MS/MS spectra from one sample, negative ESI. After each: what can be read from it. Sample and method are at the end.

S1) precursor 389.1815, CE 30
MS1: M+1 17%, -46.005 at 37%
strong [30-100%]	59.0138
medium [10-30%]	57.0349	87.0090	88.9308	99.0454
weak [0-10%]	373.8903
The ion is C18H29O9-. Eluted at 1.2 min.
Assigned peaks: m/z 57.0349 C3H5O- | m/z 59.0138 C2H3O2- | m/z 87.0090 C3H3O3- | m/z 99.0454 C5H7O2-

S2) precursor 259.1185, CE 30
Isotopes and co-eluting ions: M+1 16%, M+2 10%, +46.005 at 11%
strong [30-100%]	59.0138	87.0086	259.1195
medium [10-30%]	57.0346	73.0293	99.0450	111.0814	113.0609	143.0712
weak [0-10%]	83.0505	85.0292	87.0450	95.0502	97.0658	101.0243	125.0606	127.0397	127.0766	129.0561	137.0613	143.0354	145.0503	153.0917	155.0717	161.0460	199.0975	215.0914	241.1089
The ion is C12H19O6-. Eluted at 1.2 min.
Assigned peaks: m/z 57.0346 C3H5O- | m/z 59.0138 C2H3O2- | m/z 73.0293 C3H5O2- | m/z 87.0086 C3H3O3- | m/z 87.0450 C4H7O2- | m/z 95.0502 C6H7O- | m/z 97.0658 C6H9O- | m/z 99.0450 C5H7O2- | m/z 101.0243 C4H5O3- | m/z 111.0814 C7H11O- | m/z 113.0609 C6H9O2- | m/z 127.0397 C6H7O3- | m/z 127.0766 C7H11O2- | m/z 143.0712 C7H11O3- | m/z 153.0917 C9H13O2- | m/z 155.0717 C8H11O3- | m/z 199.0975 C10H15O4- (loss of C2H4O2) | m/z 241.1089 C12H17O5- (loss of H2O) | m/z 259.1195 C12H19O6- (precursor)

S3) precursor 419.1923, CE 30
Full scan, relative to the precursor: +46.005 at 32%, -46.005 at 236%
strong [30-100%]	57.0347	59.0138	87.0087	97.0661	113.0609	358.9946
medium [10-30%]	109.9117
The ion is C19H31O10-. Eluted at 1.2 min.
Assigned peaks: m/z 57.0347 C3H5O- | m/z 59.0138 C2H3O2- | m/z 87.0087 C3H3O3- | m/z 97.0661 C6H9O- | m/z 113.0609 C6H9O2-

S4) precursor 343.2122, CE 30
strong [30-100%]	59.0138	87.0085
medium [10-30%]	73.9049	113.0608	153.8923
The ion is C18H31O6-. Eluted at 1.2 min.
Assigned peaks: m/z 59.0138 C2H3O2- | m/z 87.0085 C3H3O3- | m/z 113.0608 C6H9O2-

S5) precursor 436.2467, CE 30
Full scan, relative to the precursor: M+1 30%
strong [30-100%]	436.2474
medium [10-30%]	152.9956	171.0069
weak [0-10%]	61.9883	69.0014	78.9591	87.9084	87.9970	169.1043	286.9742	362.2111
Ion formula probably C20H39NO7P-. Class: Glycerophospholipids. Eluted at 1.3 min.
Assigned peaks: m/z 78.9591 O3P- | m/z 152.9956 C3H6O5P- | m/z 171.0069 C3H8O6P- | m/z 362.2111 C17H33NO5P- (loss of C3H6O2) | m/z 436.2474 C20H39NO7P- (precursor)

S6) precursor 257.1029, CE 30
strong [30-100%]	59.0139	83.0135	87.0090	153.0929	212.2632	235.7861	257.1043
The ion is C12H17O6-. Eluted at 1.3 min.
Assigned peaks: m/z 59.0139 C2H3O2- | m/z 83.0135 C4H3O2- | m/z 87.0090 C3H3O3- | m/z 153.0929 C9H13O2- | m/z 257.1043 C12H17O6- (precursor)

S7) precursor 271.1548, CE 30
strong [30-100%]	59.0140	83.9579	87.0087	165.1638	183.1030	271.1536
The ion is C14H23O5-. Eluted at 1.3 min.
Assigned peaks: m/z 59.0140 C2H3O2- | m/z 87.0087 C3H3O3- | m/z 183.1030 C10H15O3- (loss of C4H8O2) | m/z 271.1536 C14H23O5- (precursor)

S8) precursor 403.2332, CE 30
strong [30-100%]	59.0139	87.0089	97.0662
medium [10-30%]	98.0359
The ion is C20H35O8-. Eluted at 1.3 min.
Assigned peaks: m/z 59.0139 C2H3O2- | m/z 87.0089 C3H3O3- | m/z 97.0662 C6H9O-

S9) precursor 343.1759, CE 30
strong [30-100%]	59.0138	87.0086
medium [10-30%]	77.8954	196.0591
The ion is C17H27O7-. Eluted at 1.4 min.
Assigned peaks: m/z 59.0138 C2H3O2- | m/z 87.0086 C3H3O3-

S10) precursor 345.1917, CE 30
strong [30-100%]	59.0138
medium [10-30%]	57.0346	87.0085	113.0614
The ion is C17H29O7-. Eluted at 1.4 min.
Assigned peaks: m/z 57.0346 C3H5O- | m/z 59.0138 C2H3O2- | m/z 87.0085 C3H3O3- | m/z 113.0614 C6H9O2-

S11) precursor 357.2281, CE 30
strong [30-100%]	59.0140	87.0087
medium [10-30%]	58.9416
The ion is C19H33O6-. Eluted at 1.4 min.
Assigned peaks: m/z 59.0140 C2H3O2- | m/z 87.0087 C3H3O3-

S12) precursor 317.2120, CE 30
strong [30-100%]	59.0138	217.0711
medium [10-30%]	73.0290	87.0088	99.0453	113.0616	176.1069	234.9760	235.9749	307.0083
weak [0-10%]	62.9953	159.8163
The ion is C20H29O3-. Another ion of the same compound would help confirm this. Eluted at 1.5 min.
Assigned peaks: m/z 59.0138 C2H3O2- | m/z 73.0290 C3H5O2- | m/z 87.0088 C3H3O3- | m/z 99.0453 C5H7O2- | m/z 113.0616 C6H9O2-

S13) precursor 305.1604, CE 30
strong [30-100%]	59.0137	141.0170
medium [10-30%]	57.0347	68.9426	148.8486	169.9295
The ion is C14H25O7-. Another ion of the same compound would help confirm this. Eluted at 1.5 min.
Assigned peaks: m/z 57.0347 C3H5O- | m/z 59.0137 C2H3O2-

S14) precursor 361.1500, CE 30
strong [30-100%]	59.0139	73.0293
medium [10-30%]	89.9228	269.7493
The ion is C16H25O9-. Eluted at 1.6 min.
Assigned peaks: m/z 59.0139 C2H3O2- | m/z 73.0293 C3H5O2-

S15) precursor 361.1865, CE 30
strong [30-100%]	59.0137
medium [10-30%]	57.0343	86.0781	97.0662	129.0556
The ion is C17H29O8-. Eluted at 1.6 min.
Assigned peaks: m/z 57.0343 C3H5O- | m/z 59.0137 C2H3O2- | m/z 97.0662 C6H9O- | m/z 129.0556 C6H9O3-

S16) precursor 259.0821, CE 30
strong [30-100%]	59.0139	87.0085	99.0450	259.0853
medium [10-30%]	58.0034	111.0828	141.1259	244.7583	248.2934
The ion is C11H15O7-. Eluted at 1.6 min.
Assigned peaks: m/z 59.0139 C2H3O2- | m/z 87.0085 C3H3O3- | m/z 99.0450 C5H7O2- | m/z 259.0853 C11H15O7- (precursor)

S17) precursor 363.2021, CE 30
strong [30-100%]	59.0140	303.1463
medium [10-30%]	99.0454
The ion is C17H31O8-. Eluted at 1.6 min.
Assigned peaks: m/z 59.0140 C2H3O2- | m/z 99.0454 C5H7O2-

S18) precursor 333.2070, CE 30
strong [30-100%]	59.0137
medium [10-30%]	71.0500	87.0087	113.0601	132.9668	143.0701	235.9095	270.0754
The ion is C20H29O4-. Eluted at 1.6 min.
Assigned peaks: m/z 59.0137 C2H3O2- | m/z 71.0500 C4H7O- | m/z 87.0087 C3H3O3- | m/z 113.0601 C6H9O2-

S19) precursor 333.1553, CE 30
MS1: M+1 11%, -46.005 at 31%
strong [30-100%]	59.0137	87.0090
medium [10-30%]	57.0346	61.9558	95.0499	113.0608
The ion is C15H25O8-. Eluted at 1.7 min.
Assigned peaks: m/z 57.0346 C3H5O- | m/z 59.0137 C2H3O2- | m/z 87.0090 C3H3O3- | m/z 95.0499 C6H7O- | m/z 113.0608 C6H9O2-

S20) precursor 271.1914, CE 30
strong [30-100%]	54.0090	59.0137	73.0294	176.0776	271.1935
The ion is C15H27O4-. Eluted at 1.7 min.
Assigned peaks: m/z 59.0137 C2H3O2- | m/z 73.0294 C3H5O2- | m/z 271.1935 C15H27O4- (precursor)

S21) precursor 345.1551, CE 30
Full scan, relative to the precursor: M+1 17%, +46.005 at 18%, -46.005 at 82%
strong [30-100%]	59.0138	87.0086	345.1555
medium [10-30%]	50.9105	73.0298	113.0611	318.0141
The ion is C16H25O8-. Eluted at 1.7 min.
Assigned peaks: m/z 59.0138 C2H3O2- | m/z 73.0298 C3H5O2- | m/z 87.0086 C3H3O3- | m/z 113.0611 C6H9O2- | m/z 345.1555 C16H25O8- (precursor)

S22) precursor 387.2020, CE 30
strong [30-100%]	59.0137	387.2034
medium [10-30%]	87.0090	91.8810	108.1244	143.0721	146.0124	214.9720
The ion is C19H31O8-. Eluted at 1.7 min.
Assigned peaks: m/z 59.0137 C2H3O2- | m/z 87.0090 C3H3O3- | m/z 143.0721 C7H11O3- | m/z 387.2034 C19H31O8- (precursor)

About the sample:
Organism or sample type: Caenorhabditis elegans
MS platform: Thermo Orbitrap ID-X Tribrid
Run details: time: day 1 adult; material: whole worms (day 1 adults); method: negative mode lipidomics, C18; medium: NGM plates with OP50, 51 mM NaCl; genotype: osm-8(dr170) ptr-23(dr180) double mutant; sample source: C.Elegans tissue
Study: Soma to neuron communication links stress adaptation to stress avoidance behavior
